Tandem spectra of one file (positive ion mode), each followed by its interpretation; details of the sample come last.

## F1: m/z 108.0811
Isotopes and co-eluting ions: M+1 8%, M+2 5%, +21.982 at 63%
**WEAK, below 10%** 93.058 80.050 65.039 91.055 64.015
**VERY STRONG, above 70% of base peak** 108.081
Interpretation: C7H10N+; most likely C7H9N as [M+H]+. No structure assigned. (p = 0.99). Retention 767 s. Collision energy 30.
Structure candidates for C7H9N [M+H]+, most likely first: 4-Methylaniline, Cc1ccc(N)cc1, p=0.13; 3-ethylpyridine, CCc1cccnc1, p=0.08; o-Toluidine, Cc1ccccc1N, p=0.08; none of these, p=0.71
Fragment ions: m/z 65.039 C5H5+; m/z 80.050 C5H6N+; m/z 91.055 C7H7+; m/z 93.058 C6H7N+•; m/z 108.081 precursor

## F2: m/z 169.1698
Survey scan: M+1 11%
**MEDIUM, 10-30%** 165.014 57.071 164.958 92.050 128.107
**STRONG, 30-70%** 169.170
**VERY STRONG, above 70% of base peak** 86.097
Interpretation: Ion formula C10H21N2+; adduct and structure open. (p = 0.99). Retention 773 s. Collision energy 30.
Fragment ions: m/z 57.071 C4H9+; m/z 86.097 C5H12N+; m/z 169.170 precursor

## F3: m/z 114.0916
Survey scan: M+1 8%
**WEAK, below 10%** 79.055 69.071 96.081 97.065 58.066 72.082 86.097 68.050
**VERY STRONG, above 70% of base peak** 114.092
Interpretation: C6H11NO, seen as [M+H]+. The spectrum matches Caprolactam, O=C1CCCCCN1 (MSI level 2). The isomer Cyclohexanone oxime (ON=C1CCCCC1) fits about as well. Class: Lactams. Retention 773 s. Collision energy 30.
Fragment ions: m/z 68.050 C4H6N+; m/z 69.071 C5H9+; m/z 72.082 C4H10N+; m/z 79.055 C6H7+; m/z 86.097 C5H12N+; m/z 96.081 C6H10N+; m/z 97.065 C6H9O+; m/z 114.092 precursor

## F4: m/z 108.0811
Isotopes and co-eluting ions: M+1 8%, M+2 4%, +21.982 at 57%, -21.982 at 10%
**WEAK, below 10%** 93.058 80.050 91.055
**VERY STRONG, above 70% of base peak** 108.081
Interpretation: C7H10N+; most likely C7H9N as [M+H]+. No structure assigned. (p = 0.99). Retention 839 s. Collision energy 30.
Structure candidates for C7H9N [M+H]+, most likely first: o-Toluidine, Cc1ccccc1N, p=0.12; 4-Methylaniline, Cc1ccc(N)cc1, p=0.06; none of these, p=0.82
Fragment ions: m/z 80.050 C5H6N+; m/z 91.055 C7H7+; m/z 93.058 C6H7N+•; m/z 108.081 precursor

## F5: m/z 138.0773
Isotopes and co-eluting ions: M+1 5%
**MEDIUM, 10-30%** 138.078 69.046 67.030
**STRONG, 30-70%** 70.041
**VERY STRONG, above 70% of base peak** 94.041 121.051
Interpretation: C5H8N5+; most likely C5H7N5 as [M+H]+. No structure assigned. (p = 0.73). Retention 902 s. Collision energy 30.
Fragment ions: m/z 67.030 C3H3N2+; m/z 69.046 C3H5N2+; m/z 94.041 C4H4N3+; m/z 121.051 C5H5N4+; m/z 138.078 precursor

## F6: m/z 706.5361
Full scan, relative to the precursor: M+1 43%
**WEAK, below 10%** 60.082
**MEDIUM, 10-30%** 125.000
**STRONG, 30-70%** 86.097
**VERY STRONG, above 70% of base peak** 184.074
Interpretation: Level 3: PC 30:0 | C38H76NO8P | [M+H]+. Retention 928 s. Collision energy 30.
Fragment ions: m/z 60.082 C3H10N+; m/z 86.097 C5H12N+; m/z 125.000 C2H6O4P+; m/z 184.074 C5H15NO4P+

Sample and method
Species: Homo sapiens
Mass spectrometer: Thermo Q Exactive Orbitrap
Strain: 5637 bladder cancer cell line
Method: positive mode, reversed phase
Time: 24 h
Material: cultured cells
This injection: chromatography: Reversed phase; Acquity UPLC HSS T3 (150 x 2.1mm,1.8um); sample source: T24 cells
Title: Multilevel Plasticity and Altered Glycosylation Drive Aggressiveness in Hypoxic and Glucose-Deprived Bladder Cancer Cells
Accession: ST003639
